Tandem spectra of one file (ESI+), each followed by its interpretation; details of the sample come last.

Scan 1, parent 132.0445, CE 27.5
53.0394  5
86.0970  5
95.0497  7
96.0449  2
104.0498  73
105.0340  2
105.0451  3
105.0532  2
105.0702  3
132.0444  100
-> Ion formula C8H6NO+; adduct and structure open. (p = 1.00).
Peak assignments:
104.0498 C7H6N+ (CO lost)
132.0444 C8H6NO+ precursor

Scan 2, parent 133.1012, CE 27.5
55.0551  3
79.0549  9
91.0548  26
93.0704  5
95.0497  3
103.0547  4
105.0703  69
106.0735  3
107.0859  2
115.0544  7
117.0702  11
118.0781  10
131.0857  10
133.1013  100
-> Ion formula C10H13+; adduct and structure open. (p = 1.00).
Peak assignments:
55.0551 C4H7+ (C6H6 lost)
79.0549 C6H7+ (C4H6 lost)
91.0548 C7H7+ (C3H6 lost)
93.0704 C7H9+ (C3H4 lost)
103.0547 C8H7+ (C2H6 lost)
105.0703 C8H9+ (C2H4 lost)
117.0702 C9H9+ (CH4 lost)
118.0781 C9H10+•
133.1013 C10H13+ precursor

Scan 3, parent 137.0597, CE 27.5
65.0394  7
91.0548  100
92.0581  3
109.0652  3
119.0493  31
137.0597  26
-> Ion C8H9O2+, likely [M+H]+ of C8H8O2; structure open. (p = 0.82).
Peak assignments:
65.0394 C5H5+ (C3H4O2 lost)
91.0548 C7H7+ (CH2O2 lost)
119.0493 C8H7O+ (H2O lost)
137.0597 C8H9O2+ precursor
Possible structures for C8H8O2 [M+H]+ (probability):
3,4-Dihydroxystyrene, C=Cc1ccc(O)c(O)c1, p=0.16
2-hydroxy-3-methylcyclohepta-2,4,6-trien-1-one, Cc1ccccc(=O)c1O, p=0.04
2'-Hydroxyacetophenone, CC(=O)c1ccccc1O, p=0.03
Phenylacetic acid, O=C(O)Cc1ccccc1, p=0.03
something else, p=0.74

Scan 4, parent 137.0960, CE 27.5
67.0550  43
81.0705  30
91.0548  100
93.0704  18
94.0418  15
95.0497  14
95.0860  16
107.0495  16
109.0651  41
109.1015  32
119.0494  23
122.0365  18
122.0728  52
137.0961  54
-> Ion formula C9H13O+; adduct and structure open. (p = 1.00).
Peak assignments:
67.0550 C5H7+ (C4H6O lost)
81.0705 C6H9+ (C3H4O lost)
91.0548 C7H7+ (C2H6O lost)
93.0704 C7H9+ (C2H4O lost)
94.0418 C6H6O+•
95.0497 C6H7O+ (C3H6 lost)
95.0860 C7H11+ (C2H2O lost)
107.0495 C7H7O+ (C2H6 lost)
109.0651 C7H9O+ (C2H4 lost)
109.1015 C8H13+ (CO lost)
122.0728 C8H10O+•
137.0961 C9H13O+ precursor

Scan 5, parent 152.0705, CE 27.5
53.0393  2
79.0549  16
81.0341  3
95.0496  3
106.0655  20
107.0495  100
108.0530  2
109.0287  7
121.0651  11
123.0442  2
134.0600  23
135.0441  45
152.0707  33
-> [M+H-H2O]+, C8H11NO3, NCC(O)c1ccc(O)c(O)c1, Norepinephrine [level 2].
Peak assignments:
79.0549 C6H7+ (C2H3NO2 lost)
81.0341 C5H5O+ (C3H5NO lost)
95.0496 C6H7O+ (C2H3NO lost)
106.0655 C7H8N+ (CH2O2 lost)
107.0495 C7H7O+ (CH3NO lost)
109.0287 C6H5O2+ (C2H5N lost)
123.0442 C7H7O2+ (CH3N lost)
134.0600 C8H8NO+ (H2O lost)
135.0441 C8H7O2+ (NH3 lost)
152.0707 C8H10NO2+ precursor

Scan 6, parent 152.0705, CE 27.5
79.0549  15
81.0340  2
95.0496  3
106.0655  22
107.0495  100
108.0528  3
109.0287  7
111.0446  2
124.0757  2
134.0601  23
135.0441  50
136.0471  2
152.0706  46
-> [M+H-H2O]+ of Norepinephrine (C8H11NO3); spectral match. NCC(O)c1ccc(O)c(O)c1.
Peak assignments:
79.0549 C6H7+ (C2H3NO2 lost)
81.0340 C5H5O+ (C3H5NO lost)
95.0496 C6H7O+ (C2H3NO lost)
106.0655 C7H8N+ (CH2O2 lost)
107.0495 C7H7O+ (CH3NO lost)
109.0287 C6H5O2+ (C2H5N lost)
134.0601 C8H8NO+ (H2O lost)
135.0441 C8H7O2+ (NH3 lost)
152.0706 C8H10NO2+ precursor

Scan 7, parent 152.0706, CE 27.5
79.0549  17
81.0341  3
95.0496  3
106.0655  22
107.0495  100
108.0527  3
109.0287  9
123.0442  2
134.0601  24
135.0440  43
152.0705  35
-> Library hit: Norepinephrine; C8H11NO3; [M+H-H2O]+; NCC(O)c1ccc(O)c(O)c1. A positional isomer or stereoisomer could give the same spectrum.
Peak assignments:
79.0549 C6H7+ (C2H3NO2 lost)
81.0341 C5H5O+ (C3H5NO lost)
95.0496 C6H7O+ (C2H3NO lost)
106.0655 C7H8N+ (CH2O2 lost)
107.0495 C7H7O+ (CH3NO lost)
109.0287 C6H5O2+ (C2H5N lost)
123.0442 C7H7O2+ (CH3N lost)
134.0601 C8H8NO+ (H2O lost)
135.0440 C8H7O2+ (NH3 lost)
152.0705 C8H10NO2+ precursor

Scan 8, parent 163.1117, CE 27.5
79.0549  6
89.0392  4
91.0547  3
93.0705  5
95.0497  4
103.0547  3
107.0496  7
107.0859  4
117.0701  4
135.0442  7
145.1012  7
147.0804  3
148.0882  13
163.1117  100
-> Ion formula C11H15O+; adduct and structure open. (p = 1.00).
Peak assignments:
79.0549 C6H7+ (C5H8O lost)
89.0392 C7H5+ (C4H10O lost)
91.0547 C7H7+ (C4H8O lost)
93.0705 C7H9+ (C4H6O lost)
95.0497 C6H7O+ (C5H8 lost)
103.0547 C8H7+ (C3H8O lost)
107.0496 C7H7O+ (C4H8 lost)
107.0859 C8H11+ (C3H4O lost)
117.0701 C9H9+ (C2H6O lost)
145.1012 C11H13+ (H2O lost)
147.0804 C10H11O+ (CH4 lost)
148.0882 C10H12O+•
163.1117 C11H15O+ precursor

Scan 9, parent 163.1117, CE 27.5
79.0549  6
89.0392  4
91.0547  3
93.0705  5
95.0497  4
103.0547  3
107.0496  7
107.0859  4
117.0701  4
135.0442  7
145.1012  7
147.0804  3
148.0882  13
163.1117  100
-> Ion formula C11H15O+; adduct and structure open. (p = 1.00).
Peak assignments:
79.0549 C6H7+ (C5H8O lost)
89.0392 C7H5+ (C4H10O lost)
91.0547 C7H7+ (C4H8O lost)
93.0705 C7H9+ (C4H6O lost)
95.0497 C6H7O+ (C5H8 lost)
103.0547 C8H7+ (C3H8O lost)
107.0496 C7H7O+ (C4H8 lost)
107.0859 C8H11+ (C3H4O lost)
117.0701 C9H9+ (C2H6O lost)
145.1012 C11H13+ (H2O lost)
147.0804 C10H11O+ (CH4 lost)
148.0882 C10H12O+•
163.1117 C11H15O+ precursor

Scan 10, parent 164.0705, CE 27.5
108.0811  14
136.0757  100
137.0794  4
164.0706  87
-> Ion formula C9H10NO2+; adduct and structure open. (p = 0.99).
Peak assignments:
108.0811 C7H10N+ (C2O2 lost)
136.0757 C8H10NO+ (CO lost)
164.0706 C9H10NO2+ precursor

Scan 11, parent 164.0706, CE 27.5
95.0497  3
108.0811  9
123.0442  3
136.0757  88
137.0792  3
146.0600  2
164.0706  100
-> Ion formula C9H10NO2+; adduct and structure open. (p = 0.99).
Peak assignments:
108.0811 C7H10N+ (C2O2 lost)
136.0757 C8H10NO+ (CO lost)
164.0706 C9H10NO2+ precursor

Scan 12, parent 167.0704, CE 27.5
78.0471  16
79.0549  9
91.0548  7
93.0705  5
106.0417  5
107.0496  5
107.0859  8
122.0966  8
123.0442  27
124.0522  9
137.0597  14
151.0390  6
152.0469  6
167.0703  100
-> Ion formula C9H11O3+; adduct and structure open. (p = 1.00).
Peak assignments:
78.0471 C6H6+•
79.0549 C6H7+ (C3H4O3 lost)
91.0548 C7H7+ (C2H4O3 lost)
93.0705 C7H9+ (C2H2O3 lost)
106.0417 C7H6O+•
107.0496 C7H7O+ (C2H4O2 lost)
123.0442 C7H7O2+ (C2H4O lost)
124.0522 C7H8O2+•
137.0597 C8H9O2+ (CH2O lost)
151.0390 C8H7O3+ (CH4 lost)
152.0469 C8H8O3+•
167.0703 C9H11O3+ precursor
Possible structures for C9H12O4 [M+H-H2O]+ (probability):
COc1cc(CO)cc(OC)c1O, p=0.29
something else, p=0.71

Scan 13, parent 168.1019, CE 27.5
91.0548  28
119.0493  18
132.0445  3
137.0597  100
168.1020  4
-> Ion formula C9H14NO2+; adduct and structure open. (p = 1.00).
Peak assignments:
91.0548 C7H7+ (C2H7NO2 lost)
119.0493 C8H7O+ (CH7NO lost)
137.0597 C8H9O2+ (CH5N lost)
168.1020 C9H14NO2+ precursor

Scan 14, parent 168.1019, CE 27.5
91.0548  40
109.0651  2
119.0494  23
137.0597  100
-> Ion formula C9H14NO2+; adduct and structure open. (p = 1.00).
Peak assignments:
91.0548 C7H7+ (C2H7NO2 lost)
119.0494 C8H7O+ (CH7NO lost)
137.0597 C8H9O2+ (CH5N lost)

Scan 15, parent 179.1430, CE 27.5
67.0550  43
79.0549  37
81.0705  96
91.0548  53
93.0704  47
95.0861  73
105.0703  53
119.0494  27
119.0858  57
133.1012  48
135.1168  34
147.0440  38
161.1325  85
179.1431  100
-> Ion formula C12H19O+; adduct and structure open. (p = 1.00).
Peak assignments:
67.0550 C5H7+
79.0549 C6H7+
81.0705 C6H9+ (C6H10O lost)
91.0548 C7H7+ (C5H12O lost)
93.0704 C7H9+ (C5H10O lost)
95.0861 C7H11+ (C5H8O lost)
105.0703 C8H9+ (C4H10O lost)
119.0858 C9H11+ (C3H8O lost)
133.1012 C10H13+ (C2H6O lost)
135.1168 C10H15+ (C2H4O lost)
161.1325 C12H17+ (H2O lost)
179.1431 C12H19O+ precursor
Possible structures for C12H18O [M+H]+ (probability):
2-(cyclohexen-1-yl)cyclohexan-1-one, O=C1CCCCC1C1=CCCCC1, p=0.11
something else, p=0.89

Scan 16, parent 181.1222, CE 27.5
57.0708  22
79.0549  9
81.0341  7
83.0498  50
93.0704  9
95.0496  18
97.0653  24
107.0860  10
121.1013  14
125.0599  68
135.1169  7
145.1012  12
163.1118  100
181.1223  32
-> Ion C11H17O2+, likely [M+H]+ of C11H16O2; structure open. (p = 0.96).
Peak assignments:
57.0708 C4H9+
79.0549 C6H7+
81.0341 C5H5O+
83.0498 C5H7O+ (C6H10O lost)
93.0704 C7H9+ (C4H8O2 lost)
95.0496 C6H7O+ (C5H10O lost)
97.0653 C6H9O+ (C5H8O lost)
107.0860 C8H11+ (C3H6O2 lost)
121.1013 C9H13+ (C2H4O2 lost)
125.0599 C7H9O2+ (C4H8 lost)
135.1169 C10H15+ (CH2O2 lost)
145.1012 C11H13+ (2 H2O lost)
163.1118 C11H15O+ (H2O lost)
181.1223 C11H17O2+ precursor

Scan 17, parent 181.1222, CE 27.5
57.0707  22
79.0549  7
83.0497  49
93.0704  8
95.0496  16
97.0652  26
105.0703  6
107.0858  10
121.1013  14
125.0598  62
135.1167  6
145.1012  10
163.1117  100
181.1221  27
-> Ion C11H17O2+, likely [M+H]+ of C11H16O2; structure open. (p = 0.96).
Peak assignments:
57.0707 C4H9+
79.0549 C6H7+
83.0497 C5H7O+ (C6H10O lost)
93.0704 C7H9+ (C4H8O2 lost)
95.0496 C6H7O+ (C5H10O lost)
97.0652 C6H9O+ (C5H8O lost)
105.0703 C8H9+ (C3H8O2 lost)
107.0858 C8H11+ (C3H6O2 lost)
121.1013 C9H13+ (C2H4O2 lost)
125.0598 C7H9O2+ (C4H8 lost)
135.1167 C10H15+ (CH2O2 lost)
145.1012 C11H13+ (2 H2O lost)
163.1117 C11H15O+ (H2O lost)
181.1221 C11H17O2+ precursor

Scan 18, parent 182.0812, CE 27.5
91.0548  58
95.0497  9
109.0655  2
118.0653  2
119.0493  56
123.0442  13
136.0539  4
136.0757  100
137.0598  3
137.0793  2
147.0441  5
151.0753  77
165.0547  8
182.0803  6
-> Tentative: Tyrosine (C9H11NO3, [M+H]+), NC(Cc1ccc(O)cc1)C(=O)O, or a close isomer. Alternative with the same formula: 3-Hydroxyphenylalanine (NC(Cc1cccc(O)c1)C(=O)O).
Peak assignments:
91.0548 C7H7+ (C2H5NO3 lost)
95.0497 C6H7O+ (C3H5NO2 lost)
109.0655 C7H9O+ (C2H3NO2 lost)
118.0653 C8H8N+ (CH2O2 + H2O lost)
119.0493 C8H7O+ (CH5NO2 lost)
123.0442 C7H7O2+ (C2H5NO lost)
136.0757 C8H10NO+ (CH2O2 lost)
137.0598 C8H9O2+ (CH3NO lost)
147.0441 C9H7O2+ (H2O + NH3 lost)
165.0547 C9H9O3+ (NH3 lost)
182.0803 C9H12NO3+ precursor

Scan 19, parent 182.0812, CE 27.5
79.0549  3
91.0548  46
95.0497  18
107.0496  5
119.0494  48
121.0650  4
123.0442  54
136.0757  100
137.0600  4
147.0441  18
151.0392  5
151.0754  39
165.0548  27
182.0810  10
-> C9H11NO3, seen as [M+H]+. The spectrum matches Tyrosine, O=C(O)C(N)Cc1ccc(O)cc1 (MSI level 2).
Peak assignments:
91.0548 C7H7+ (C2H5NO3 lost)
95.0497 C6H7O+ (C3H5NO2 lost)
107.0496 C7H7O+ (C2H5NO2 lost)
119.0494 C8H7O+ (CH5NO2 lost)
121.0650 C8H9O+ (CH3NO2 lost)
123.0442 C7H7O2+ (C2H5NO lost)
136.0757 C8H10NO+ (CH2O2 lost)
147.0441 C9H7O2+ (H2O + NH3 lost)
165.0548 C9H9O3+ (NH3 lost)
182.0810 C9H12NO3+ precursor

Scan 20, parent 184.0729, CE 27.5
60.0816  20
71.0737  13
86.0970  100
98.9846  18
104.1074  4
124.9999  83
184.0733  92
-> Phosphocholine, C5H15NO4P, [M]+, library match (level 2). SMILES C[N+](C)(C)CCOP(=O)(O)O.
Peak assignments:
60.0816 C3H10N+ protonated trimethylamine
86.0970 C5H12N+ (H3PO4 lost)
98.9846 H4O4P+ (C5H11N lost)
104.1074 C5H14NO+ choline
124.9999 C2H6O4P+ (C3H9N lost)
184.0733 C5H15NO4P+ precursor

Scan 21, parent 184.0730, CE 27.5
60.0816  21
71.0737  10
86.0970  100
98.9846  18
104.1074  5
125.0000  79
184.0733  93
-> [M]+ of Phosphocholine (C5H15NO4P); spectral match. C[N+](C)(C)CCOP(=O)(O)O.
Peak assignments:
60.0816 C3H10N+ protonated trimethylamine
86.0970 C5H12N+ (H3PO4 lost)
98.9846 H4O4P+ (C5H11N lost)
104.1074 C5H14NO+ choline
125.0000 C2H6O4P+ (C3H9N lost)
184.0733 C5H15NO4P+ precursor

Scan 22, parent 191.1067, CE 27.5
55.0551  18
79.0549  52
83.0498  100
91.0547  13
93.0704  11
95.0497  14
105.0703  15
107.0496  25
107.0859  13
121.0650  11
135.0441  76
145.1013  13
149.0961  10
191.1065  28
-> Ion formula C12H15O2+; adduct and structure open. (p = 1.00).
Peak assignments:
55.0551 C4H7+
79.0549 C6H7+
83.0498 C5H7O+
91.0547 C7H7+
93.0704 C7H9+ (C5H6O2 lost)
95.0497 C6H7O+ (C6H8O lost)
105.0703 C8H9+ (C4H6O2 lost)
107.0496 C7H7O+ (C5H8O lost)
107.0859 C8H11+ (C4H4O2 lost)
121.0650 C8H9O+ (C4H6O lost)
135.0441 C8H7O2+ (C4H8 lost)
145.1013 C11H13+ (CH2O2 lost)
149.0961 C10H13O+ (C2H2O lost)
191.1065 C12H15O2+ precursor

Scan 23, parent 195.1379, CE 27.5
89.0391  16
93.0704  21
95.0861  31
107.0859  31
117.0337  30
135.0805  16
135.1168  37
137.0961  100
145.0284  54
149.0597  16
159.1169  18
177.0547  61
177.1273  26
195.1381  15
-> Ion formula C12H19O2+; adduct and structure open. (p = 1.00).
Peak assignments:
89.0391 C7H5+
93.0704 C7H9+
95.0861 C7H11+
107.0859 C8H11+ (C4H8O2 lost)
135.0805 C9H11O+ (C3H8O lost)
135.1168 C10H15+ (C2H4O2 lost)
137.0961 C9H13O+ (C3H6O lost)
159.1169 C12H15+ (2 H2O lost)
177.1273 C12H17O+ (H2O lost)
195.1381 C12H19O2+ precursor

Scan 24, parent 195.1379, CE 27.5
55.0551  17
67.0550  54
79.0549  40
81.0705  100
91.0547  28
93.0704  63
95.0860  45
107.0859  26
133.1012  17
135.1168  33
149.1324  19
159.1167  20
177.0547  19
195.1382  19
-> Ion formula C12H19O2+; adduct and structure open. (p = 1.00).
Peak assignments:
55.0551 C4H7+
67.0550 C5H7+
79.0549 C6H7+
81.0705 C6H9+
91.0547 C7H7+
93.0704 C7H9+
95.0860 C7H11+
107.0859 C8H11+ (C4H8O2 lost)
133.1012 C10H13+ (C2H6O2 lost)
135.1168 C10H15+ (C2H4O2 lost)
149.1324 C11H17+ (CH2O2 lost)
159.1167 C12H15+ (2 H2O lost)
195.1382 C12H19O2+ precursor

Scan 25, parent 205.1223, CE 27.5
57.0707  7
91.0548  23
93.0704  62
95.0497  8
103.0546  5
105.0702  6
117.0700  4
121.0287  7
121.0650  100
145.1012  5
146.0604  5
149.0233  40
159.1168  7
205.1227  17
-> Ion formula C13H17O2+; adduct and structure open. (p = 1.00).
Peak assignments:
57.0707 C4H9+
91.0548 C7H7+
93.0704 C7H9+
95.0497 C6H7O+
103.0546 C8H7+
105.0702 C8H9+
117.0700 C9H9+ (C4H8O2 lost)
121.0287 C7H5O2+ (C6H12 lost)
121.0650 C8H9O+ (C5H8O lost)
145.1012 C11H13+ (C2H4O2 lost)
159.1168 C12H15+ (CH2O2 lost)
205.1227 C13H17O2+ precursor

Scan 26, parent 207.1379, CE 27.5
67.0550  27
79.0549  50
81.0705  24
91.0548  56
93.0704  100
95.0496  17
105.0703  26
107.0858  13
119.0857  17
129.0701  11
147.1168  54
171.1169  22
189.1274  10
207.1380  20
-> Ion formula C13H19O2+; adduct and structure open. (p = 1.00).
Peak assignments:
67.0550 C5H7+
79.0549 C6H7+
81.0705 C6H9+
91.0548 C7H7+
93.0704 C7H9+
95.0496 C6H7O+
105.0703 C8H9+
107.0858 C8H11+
119.0857 C9H11+ (C4H8O2 lost)
129.0701 C10H9+ (C3H10O2 lost)
147.1168 C11H15+ (C2H4O2 lost)
171.1169 C13H15+ (2 H2O lost)
189.1274 C13H17O+ (H2O lost)
207.1380 C13H19O2+ precursor

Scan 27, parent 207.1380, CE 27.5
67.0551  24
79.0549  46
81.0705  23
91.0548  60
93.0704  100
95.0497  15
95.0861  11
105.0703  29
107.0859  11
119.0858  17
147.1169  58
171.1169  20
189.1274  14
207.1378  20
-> Ion formula C13H19O2+; adduct and structure open. (p = 1.00).
Peak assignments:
67.0551 C5H7+
79.0549 C6H7+
81.0705 C6H9+
91.0548 C7H7+
93.0704 C7H9+
95.0497 C6H7O+
95.0861 C7H11+
105.0703 C8H9+
107.0859 C8H11+
119.0858 C9H11+ (C4H8O2 lost)
147.1169 C11H15+ (C2H4O2 lost)
171.1169 C13H15+ (2 H2O lost)
189.1274 C13H17O+ (H2O lost)
207.1378 C13H19O2+ precursor

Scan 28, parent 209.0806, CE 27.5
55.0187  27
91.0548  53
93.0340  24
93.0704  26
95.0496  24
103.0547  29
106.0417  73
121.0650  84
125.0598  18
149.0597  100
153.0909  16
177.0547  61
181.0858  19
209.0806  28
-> Ion formula C11H13O4+; adduct and structure open. (p = 1.00).
Peak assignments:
55.0187 C3H3O+
91.0548 C7H7+
93.0340 C6H5O+
93.0704 C7H9+
95.0496 C6H7O+
103.0547 C8H7+
106.0417 C7H6O+•
121.0650 C8H9O+ (C3H4O3 lost)
125.0598 C7H9O2+ (C4H4O2 lost)
149.0597 C9H9O2+ (C2H4O2 lost)
153.0909 C9H13O2+ (C2O2 lost)
177.0547 C10H9O3+ (CH4O lost)
181.0858 C10H13O3+ (CO lost)
209.0806 C11H13O4+ precursor

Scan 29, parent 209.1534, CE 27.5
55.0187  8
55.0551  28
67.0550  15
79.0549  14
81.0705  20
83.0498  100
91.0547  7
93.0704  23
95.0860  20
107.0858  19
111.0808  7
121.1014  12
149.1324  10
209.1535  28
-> Ion formula C13H21O2+; adduct and structure open. (p = 1.00).
Peak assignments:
55.0187 C3H3O+
55.0551 C4H7+
67.0550 C5H7+
79.0549 C6H7+
81.0705 C6H9+
83.0498 C5H7O+
91.0547 C7H7+
93.0704 C7H9+
95.0860 C7H11+
107.0858 C8H11+
111.0808 C7H11O+ (C6H10O lost)
121.1014 C9H13+ (C4H8O2 lost)
149.1324 C11H17+ (C2H4O2 lost)
209.1535 C13H21O2+ precursor

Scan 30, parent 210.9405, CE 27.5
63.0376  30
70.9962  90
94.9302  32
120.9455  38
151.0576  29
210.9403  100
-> No annotation.

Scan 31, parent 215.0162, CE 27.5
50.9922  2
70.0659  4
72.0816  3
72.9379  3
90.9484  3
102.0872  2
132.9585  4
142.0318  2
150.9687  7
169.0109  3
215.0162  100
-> Not annotated.

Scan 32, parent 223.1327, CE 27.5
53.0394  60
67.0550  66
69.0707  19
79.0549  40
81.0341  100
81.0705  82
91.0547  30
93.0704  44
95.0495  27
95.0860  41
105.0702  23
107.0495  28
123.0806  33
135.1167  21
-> Ion formula C13H19O3+; adduct and structure open. (p = 1.00).
Peak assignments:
53.0394 C4H5+
67.0550 C5H7+
69.0707 C5H9+
79.0549 C6H7+
81.0341 C5H5O+
81.0705 C6H9+
91.0547 C7H7+
93.0704 C7H9+
95.0495 C6H7O+
95.0860 C7H11+
105.0702 C8H9+
107.0495 C7H7O+
123.0806 C8H11O+
135.1167 C10H15+ (C3H4O3 lost)

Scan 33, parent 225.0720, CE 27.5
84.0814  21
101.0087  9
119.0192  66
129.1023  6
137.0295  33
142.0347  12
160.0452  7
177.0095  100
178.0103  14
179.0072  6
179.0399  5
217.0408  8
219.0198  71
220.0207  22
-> Not annotated.

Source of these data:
Study organism: Portulaca oleracea
Instrument: Q Exactive
Study: Reference metabolome of Portulaca oleracea, several tissues, redundant spectra removed
